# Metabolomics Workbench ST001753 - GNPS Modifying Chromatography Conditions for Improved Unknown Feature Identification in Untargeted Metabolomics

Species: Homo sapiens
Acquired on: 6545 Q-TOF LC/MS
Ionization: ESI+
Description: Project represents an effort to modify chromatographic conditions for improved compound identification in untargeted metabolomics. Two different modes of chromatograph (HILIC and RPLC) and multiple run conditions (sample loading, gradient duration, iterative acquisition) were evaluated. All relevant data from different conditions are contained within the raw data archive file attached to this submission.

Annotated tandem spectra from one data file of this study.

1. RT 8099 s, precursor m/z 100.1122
#1 44.0496:100 <C2H6N+>
#2 58.0287:47
#3 100.1107:37 <precursor>
#4 72.0803:31 <C4H10N+>
#5 55.0539:29 <C4H7+>
#6 67.0405:12
#7 71.9278:10
#8 72.9367:10
#9 42.0339:8 <C2H4N+>
#10 41.0380:7 <C3H5+>
#11 56.0495:5 <C3H6N+>
#12 55.9339:4
#13 69.0317:4
#14 57.0574:3
#15 43.0532:2
Assignment: Likely formula C6H13N ([M+H]+, ion C6H14N+). Estimated probability 0.97.
Structure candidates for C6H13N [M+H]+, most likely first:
CC1CCCCN1 (0.13)
Cyclohexylamine, NC1CCCCC1 (0.06)
2,5-dimethylpyrrolidine, CC1CCC(C)N1 (0.03)
something else (0.78)

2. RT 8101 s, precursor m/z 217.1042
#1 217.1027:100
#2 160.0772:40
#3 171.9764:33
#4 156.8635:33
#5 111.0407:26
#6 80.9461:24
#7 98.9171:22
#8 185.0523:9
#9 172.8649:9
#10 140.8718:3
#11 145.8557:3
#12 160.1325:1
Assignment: No annotation.

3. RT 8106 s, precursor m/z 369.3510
#1 369.3517:100 <precursor>
#2 147.1158:67 <C11H15+>
#3 95.0848:55 <C7H11+>
#4 149.1292:39
#5 67.0533:39 <C5H7+>
#6 85.1018:35 <C6H13+>
#7 83.0848:34 <C6H11+>
#8 161.1322:33 <C12H17+>
#9 229.1935:31 <C17H25+>
#10 215.1783:30 <C16H23+>
#11 219.2087:29 <C16H27+>
#12 81.0685:28
#13 119.0844:28 <C9H11+>
#14 107.0816:27
#15 109.1003:23 <C8H13+>
#16 135.1145:22
#17 71.0831:20
#18 203.1784:20 <C15H23+>
Assignment: Composition C27H45+; not identified further. Likely class: Steroids and steroid derivatives. Estimated probability 0.99.
Structure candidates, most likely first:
Cholesterol, CC(C)CCCC(C)C1CCC2C3CC=C4CC(O)CCC4(C)C3CCC12C as [M+H-H2O]+ (0.19)
Cholesta-3,5-diene, CC(C)CCCC(C)C1CCC2C3CC=C4C=CCCC4(C)C3CCC12C as [M+H]+ (0.06)
CC(C)CCCC(C)C1CCC2C3C(O)CC4=CCCCC4(C)C3CCC12C as [M+H-H2O]+ (0.05)
something else (0.70)

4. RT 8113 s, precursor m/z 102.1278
#1 58.0656:100 <C3H8N+>
#2 102.1279:72 <precursor>
#3 46.0656:66 <C2H8N+>
#4 74.0967:56 <C4H12N+>
#5 72.0810:20 <C4H10N+>
#6 44.0499:14 <C2H6N+>
#7 57.0704:12 <C4H9+>
#8 41.0391:6 <C3H5+>
#9 56.0491:3
#10 46.0293:3
Assignment: Composition C6H16N+; not identified further. Estimated probability 1.00.

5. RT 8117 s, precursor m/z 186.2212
#1 186.2204:100 <precursor>
#2 130.1585:61 <C8H20N+>
#3 57.0697:41 <C4H9+>
#4 74.0960:27 <C4H12N+>
#5 41.0386:20 <C3H5+>
#6 86.0972:5
#7 128.1441:4
#8 44.0497:4 <C2H6N+>
Assignment: Composition C12H28N+; not identified further. Estimated probability 1.00.
